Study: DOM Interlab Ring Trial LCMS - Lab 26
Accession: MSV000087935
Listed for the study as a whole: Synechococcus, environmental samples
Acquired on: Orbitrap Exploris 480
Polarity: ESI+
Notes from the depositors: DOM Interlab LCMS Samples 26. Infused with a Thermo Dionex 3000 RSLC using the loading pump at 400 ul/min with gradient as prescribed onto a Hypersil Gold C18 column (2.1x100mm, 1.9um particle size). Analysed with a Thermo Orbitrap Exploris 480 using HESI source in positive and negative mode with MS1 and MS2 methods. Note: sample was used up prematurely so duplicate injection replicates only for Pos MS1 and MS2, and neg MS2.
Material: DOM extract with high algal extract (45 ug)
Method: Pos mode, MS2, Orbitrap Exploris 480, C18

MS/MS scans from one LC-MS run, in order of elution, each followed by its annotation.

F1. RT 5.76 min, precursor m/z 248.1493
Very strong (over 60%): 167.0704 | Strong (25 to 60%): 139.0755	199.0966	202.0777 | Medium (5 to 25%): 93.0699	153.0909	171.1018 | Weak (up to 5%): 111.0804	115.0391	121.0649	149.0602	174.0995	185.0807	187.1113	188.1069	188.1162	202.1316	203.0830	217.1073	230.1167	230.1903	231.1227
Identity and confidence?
Assigned ions: 199.0966 C10H15O4+, 167.0704 C9H11O3+. Likely formula C11H18O5 ([M+NH4]+, ion C11H22NO5+). Likely class: Keto acids and derivatives.

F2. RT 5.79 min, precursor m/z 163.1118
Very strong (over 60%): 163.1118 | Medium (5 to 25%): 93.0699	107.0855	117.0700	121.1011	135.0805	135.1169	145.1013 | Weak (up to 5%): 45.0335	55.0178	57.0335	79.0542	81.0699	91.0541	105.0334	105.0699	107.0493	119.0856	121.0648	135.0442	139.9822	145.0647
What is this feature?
Peaks explained: 145.1013 C11H13+, 135.0805 C9H11O+, 107.0855 C8H11+. The ion is C11H15O+.

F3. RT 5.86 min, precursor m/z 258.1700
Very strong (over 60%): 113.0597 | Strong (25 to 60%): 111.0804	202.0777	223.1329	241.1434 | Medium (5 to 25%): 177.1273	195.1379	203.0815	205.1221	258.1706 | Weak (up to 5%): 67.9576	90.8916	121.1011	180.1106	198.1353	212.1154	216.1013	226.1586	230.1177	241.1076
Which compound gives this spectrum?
Peaks explained: 241.1434 C13H21O4+, 223.1329 C13H19O3+, 113.0597 C6H9O2+, 111.0804 C7H11O+. The ion is C13H24NO4+.

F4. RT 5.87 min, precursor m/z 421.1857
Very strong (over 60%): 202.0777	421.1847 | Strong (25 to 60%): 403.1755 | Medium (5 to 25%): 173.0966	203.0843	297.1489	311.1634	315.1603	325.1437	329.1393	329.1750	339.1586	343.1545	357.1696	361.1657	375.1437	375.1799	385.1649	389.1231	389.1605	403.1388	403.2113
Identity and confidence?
Peaks explained: 403.1755 C22H27O7+, 375.1799 C21H27O6+. Likely formula C22H28O8 ([M+H]+, ion C22H29O8+).

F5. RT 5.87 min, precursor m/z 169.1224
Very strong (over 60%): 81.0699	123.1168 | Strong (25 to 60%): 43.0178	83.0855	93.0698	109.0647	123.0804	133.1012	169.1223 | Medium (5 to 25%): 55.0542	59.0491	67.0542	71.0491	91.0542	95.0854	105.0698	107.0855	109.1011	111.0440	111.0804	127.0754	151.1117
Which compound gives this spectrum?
The ion is C10H17O2+.

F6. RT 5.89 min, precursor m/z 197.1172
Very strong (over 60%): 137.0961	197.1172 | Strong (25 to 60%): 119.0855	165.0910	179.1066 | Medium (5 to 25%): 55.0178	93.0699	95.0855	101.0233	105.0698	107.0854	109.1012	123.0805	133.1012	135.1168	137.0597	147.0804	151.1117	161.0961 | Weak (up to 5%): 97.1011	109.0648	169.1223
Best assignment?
Main product ions: 137.0961 C9H13O+, 119.0855 C9H11+. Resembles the [M+H]+ spectrum of Methyl jasmonate (CCC=CCC1C(=O)CCC1CC(=O)OC, m/z 225.1485); the precursor differs by -C2H4. (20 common, 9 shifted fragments) That gives C11H16O3 ([M+H]+). The formula is firmer than the structure.

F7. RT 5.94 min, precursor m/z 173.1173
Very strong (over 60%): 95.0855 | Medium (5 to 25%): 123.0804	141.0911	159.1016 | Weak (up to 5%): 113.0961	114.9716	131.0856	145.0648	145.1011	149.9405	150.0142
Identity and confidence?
Fragment formulas: 159.1016 C8H15O3+, 141.0911 C8H13O2+, 95.0855 C7H11+. Likely formula C9H16O3 ([M+H]+, ion C9H17O3+).

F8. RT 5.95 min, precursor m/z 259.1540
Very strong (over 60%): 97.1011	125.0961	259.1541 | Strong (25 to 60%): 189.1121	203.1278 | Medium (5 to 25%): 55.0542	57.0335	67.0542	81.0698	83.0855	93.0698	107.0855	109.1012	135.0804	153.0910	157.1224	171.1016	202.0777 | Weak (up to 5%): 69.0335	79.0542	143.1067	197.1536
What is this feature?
Assigned ions: 189.1121 C9H17O4+, 125.0961 C8H13O+, 97.1011 C7H13+. Likely formula C13H22O5 ([M+H]+, ion C13H23O5+).
Candidates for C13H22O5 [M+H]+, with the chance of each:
COC(=O)CCCCCCCC(=O)OCC1CO1 (in silico) 0.05
9-[(3-methyloxiran-2-yl)methoxy]-9-oxononanoic acid, CC1OC1COC(=O)CCCCCCCC(=O)O 0.04
10-(oxiran-2-ylmethoxy)-10-oxodecanoic acid, O=C(O)CCCCCCCCC(=O)OCC1CO1 0.03
something else 0.88

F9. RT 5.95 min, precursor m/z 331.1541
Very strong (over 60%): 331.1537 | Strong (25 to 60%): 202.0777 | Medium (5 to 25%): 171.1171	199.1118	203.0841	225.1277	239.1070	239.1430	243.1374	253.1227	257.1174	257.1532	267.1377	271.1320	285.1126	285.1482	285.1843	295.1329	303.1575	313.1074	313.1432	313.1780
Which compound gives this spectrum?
Peaks explained: 313.1432 C19H21O4+, 285.1482 C18H21O3+, 271.1320 C17H19O3+. The ion is C19H23O5+.

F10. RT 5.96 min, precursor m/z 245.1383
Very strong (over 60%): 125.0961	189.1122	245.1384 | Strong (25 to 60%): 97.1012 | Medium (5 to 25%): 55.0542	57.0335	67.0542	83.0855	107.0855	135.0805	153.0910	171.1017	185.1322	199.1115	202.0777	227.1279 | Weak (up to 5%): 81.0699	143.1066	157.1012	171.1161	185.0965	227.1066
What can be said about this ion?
Fragment formulas: 227.1279 C12H19O4+, 189.1122 C9H17O4+, 125.0961 C8H13O+, 97.1012 C7H13+. The ion is C12H21O5+.

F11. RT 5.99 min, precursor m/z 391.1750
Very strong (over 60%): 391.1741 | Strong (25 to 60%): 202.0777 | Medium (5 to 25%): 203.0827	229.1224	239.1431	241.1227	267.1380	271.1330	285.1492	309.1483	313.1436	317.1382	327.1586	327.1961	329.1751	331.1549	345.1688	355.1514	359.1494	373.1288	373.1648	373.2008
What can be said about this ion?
Fragment formulas: 373.1648 C21H25O6+, 345.1688 C20H25O5+. The ion is C21H27O7+.

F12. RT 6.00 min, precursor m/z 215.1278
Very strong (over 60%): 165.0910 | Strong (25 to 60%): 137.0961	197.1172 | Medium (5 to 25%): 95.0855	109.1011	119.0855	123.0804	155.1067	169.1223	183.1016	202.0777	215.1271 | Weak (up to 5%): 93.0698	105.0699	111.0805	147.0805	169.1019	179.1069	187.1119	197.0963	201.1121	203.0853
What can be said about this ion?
Fragment formulas: 197.1172 C11H17O3+, 165.0910 C10H13O2+, 155.1067 C9H15O2+, 137.0961 C9H13O+. The ion is C11H19O4+.

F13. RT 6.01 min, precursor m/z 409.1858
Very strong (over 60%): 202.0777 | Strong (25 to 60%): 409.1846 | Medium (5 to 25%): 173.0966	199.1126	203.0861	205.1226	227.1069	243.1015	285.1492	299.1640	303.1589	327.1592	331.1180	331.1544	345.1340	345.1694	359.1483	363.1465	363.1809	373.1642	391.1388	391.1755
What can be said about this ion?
Fragments: 391.1755 C21H27O7+, 373.1642 C21H25O6+, 359.1483 C20H23O6+. Likely formula C21H28O8 ([M+H]+, ion C21H29O8+).

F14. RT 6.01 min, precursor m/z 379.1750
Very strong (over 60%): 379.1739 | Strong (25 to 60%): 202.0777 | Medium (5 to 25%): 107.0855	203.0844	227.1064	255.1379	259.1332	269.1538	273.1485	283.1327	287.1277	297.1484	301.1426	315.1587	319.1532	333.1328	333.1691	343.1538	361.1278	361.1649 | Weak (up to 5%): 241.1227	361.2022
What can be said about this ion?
Main product ions: 361.1649 C20H25O6+, 343.1538 C20H23O5+, 333.1691 C19H25O5+, 315.1587 C19H23O4+. Likely formula C20H26O7 ([M+H]+, ion C20H27O7+).

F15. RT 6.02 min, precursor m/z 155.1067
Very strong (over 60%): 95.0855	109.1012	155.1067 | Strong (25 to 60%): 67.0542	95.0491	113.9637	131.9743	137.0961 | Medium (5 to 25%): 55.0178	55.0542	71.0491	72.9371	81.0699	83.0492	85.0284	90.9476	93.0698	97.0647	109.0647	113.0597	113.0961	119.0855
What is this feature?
Fragment formulas: 137.0961 C9H13O+, 109.1012 C8H13+, 95.0855 C7H11+, 67.0542 C5H7+. The ion is C9H15O2+. May be an in-source fragment of F12.

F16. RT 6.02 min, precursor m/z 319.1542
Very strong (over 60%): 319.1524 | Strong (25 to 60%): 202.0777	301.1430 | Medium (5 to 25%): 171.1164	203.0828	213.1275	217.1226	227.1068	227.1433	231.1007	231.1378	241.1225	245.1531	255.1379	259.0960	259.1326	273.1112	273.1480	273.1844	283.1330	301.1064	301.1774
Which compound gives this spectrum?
Assigned ions: 301.1430 C18H21O4+, 273.1480 C17H21O3+, 259.1326 C16H19O3+. The ion is C18H23O5+.

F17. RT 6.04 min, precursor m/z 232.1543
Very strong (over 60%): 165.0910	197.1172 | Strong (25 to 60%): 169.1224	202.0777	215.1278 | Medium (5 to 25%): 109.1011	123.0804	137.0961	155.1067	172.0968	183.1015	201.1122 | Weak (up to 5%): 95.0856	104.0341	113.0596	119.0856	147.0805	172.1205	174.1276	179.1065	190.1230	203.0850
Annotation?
Fragment formulas: 215.1278 C11H19O4+, 197.1172 C11H17O3+, 169.1224 C10H17O2+, 165.0910 C10H13O2+. The ion is C11H22NO4+.

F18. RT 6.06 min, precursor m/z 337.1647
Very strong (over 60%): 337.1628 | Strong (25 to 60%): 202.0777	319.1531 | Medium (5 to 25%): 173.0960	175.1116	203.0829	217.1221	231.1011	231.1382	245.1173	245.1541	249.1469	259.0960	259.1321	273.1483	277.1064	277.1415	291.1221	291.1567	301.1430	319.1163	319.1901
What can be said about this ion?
Fragment formulas: 319.1531 C18H23O5+, 301.1430 C18H21O4+, 277.1064 C15H17O5+, 273.1483 C17H21O3+, 245.1541 C16H21O2+, 231.1382 C15H19O2+. Likely formula C18H24O6 ([M+H]+, ion C18H25O6+).
Candidates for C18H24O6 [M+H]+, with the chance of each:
Dihydrotetrodecamycin, CC1OC(=O)C2=C1OC1C(O)C3(O)CCCCC3C(C)(C2=O)C1C 0.14
CCCC1C2=C(CCC3=C(CC1CC)C(=O)OC3O)C(O)OC2=O 0.05
CC(O)C1OC(=O)CC2C3(C)CCCC4(C)C(=O)OC(C43)C3OC132 (in silico) 0.04
something else 0.77

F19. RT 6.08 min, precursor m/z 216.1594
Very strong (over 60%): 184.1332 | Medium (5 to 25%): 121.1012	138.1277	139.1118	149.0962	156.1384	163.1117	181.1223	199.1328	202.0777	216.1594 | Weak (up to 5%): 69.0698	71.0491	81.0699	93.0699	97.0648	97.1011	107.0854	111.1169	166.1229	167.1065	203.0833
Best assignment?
Peaks explained: 184.1332 C10H18NO2+, 181.1223 C11H17O2+, 139.1118 C9H15O+. Likely formula C11H21NO3 ([M+H]+, ion C11H22NO3+). Likely class: Fatty Acyls.

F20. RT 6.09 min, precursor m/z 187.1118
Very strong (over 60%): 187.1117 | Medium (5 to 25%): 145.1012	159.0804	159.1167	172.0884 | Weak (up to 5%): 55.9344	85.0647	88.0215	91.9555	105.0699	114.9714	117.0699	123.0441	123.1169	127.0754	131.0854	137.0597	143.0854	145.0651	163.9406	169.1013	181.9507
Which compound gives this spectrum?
Fragments: 159.1167 C12H15+, 159.0804 C11H11O+. The ion is C13H15O+.
Candidates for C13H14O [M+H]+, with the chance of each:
2-methyl-3-phenylcyclohex-2-en-1-one, CC1=C(c2ccccc2)CCCC1=O 0.15
4,7-dimethylspiro[2H-indene-3,1'-cyclopropane]-1-one, Cc1ccc(C)c2c1C(=O)CC21CC1 0.08
2-ethyl-5-phenylpenta-2,4-dienal, CCC(C=O)=CC=Cc1ccccc1 0.03
something else 0.74

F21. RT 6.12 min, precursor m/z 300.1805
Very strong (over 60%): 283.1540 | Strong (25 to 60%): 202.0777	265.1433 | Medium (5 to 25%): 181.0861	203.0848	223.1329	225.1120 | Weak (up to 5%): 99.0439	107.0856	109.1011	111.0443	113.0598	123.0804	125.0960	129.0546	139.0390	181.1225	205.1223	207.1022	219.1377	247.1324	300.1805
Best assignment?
Main product ions: 283.1540 C15H23O5+, 265.1433 C15H21O4+, 223.1329 C13H19O3+. Likely formula C15H22O5 ([M+NH4]+, ion C15H26NO5+).

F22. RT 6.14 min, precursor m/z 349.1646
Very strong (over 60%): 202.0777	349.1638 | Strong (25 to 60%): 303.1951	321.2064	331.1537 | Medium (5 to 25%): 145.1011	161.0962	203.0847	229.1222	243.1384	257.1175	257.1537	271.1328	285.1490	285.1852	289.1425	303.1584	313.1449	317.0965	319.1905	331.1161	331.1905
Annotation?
Fragment formulas: 331.1537 C19H23O5+, 303.1584 C18H23O4+, 289.1425 C17H21O4+. The ion is C19H25O6+.

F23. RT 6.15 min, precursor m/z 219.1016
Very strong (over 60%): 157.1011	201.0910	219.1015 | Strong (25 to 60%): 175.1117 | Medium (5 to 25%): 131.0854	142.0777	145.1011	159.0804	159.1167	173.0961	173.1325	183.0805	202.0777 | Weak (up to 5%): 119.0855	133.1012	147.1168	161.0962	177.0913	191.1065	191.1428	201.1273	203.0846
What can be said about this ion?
Fragments: 201.0910 C13H13O2+, 175.1117 C12H15O+, 173.0961 C12H13O+, 157.1011 C12H13+. The ion is C13H15O3+.

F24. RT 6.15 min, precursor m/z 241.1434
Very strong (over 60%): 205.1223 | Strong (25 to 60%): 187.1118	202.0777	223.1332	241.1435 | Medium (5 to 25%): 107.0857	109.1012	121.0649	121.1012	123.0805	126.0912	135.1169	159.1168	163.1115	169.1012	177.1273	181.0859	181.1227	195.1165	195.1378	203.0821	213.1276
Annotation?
Peaks explained: 223.1332 C13H19O3+, 205.1223 C13H17O2+, 187.1118 C13H15O+. The ion is C13H21O4+.

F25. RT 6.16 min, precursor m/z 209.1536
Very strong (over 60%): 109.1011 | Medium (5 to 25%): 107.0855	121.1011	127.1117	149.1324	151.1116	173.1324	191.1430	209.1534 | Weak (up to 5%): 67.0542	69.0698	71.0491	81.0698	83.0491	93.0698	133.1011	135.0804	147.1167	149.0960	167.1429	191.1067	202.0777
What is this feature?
Assigned ions: 191.1430 C13H19O+, 149.1324 C11H17+, 109.1011 C8H13+. The ion is C13H21O2+.
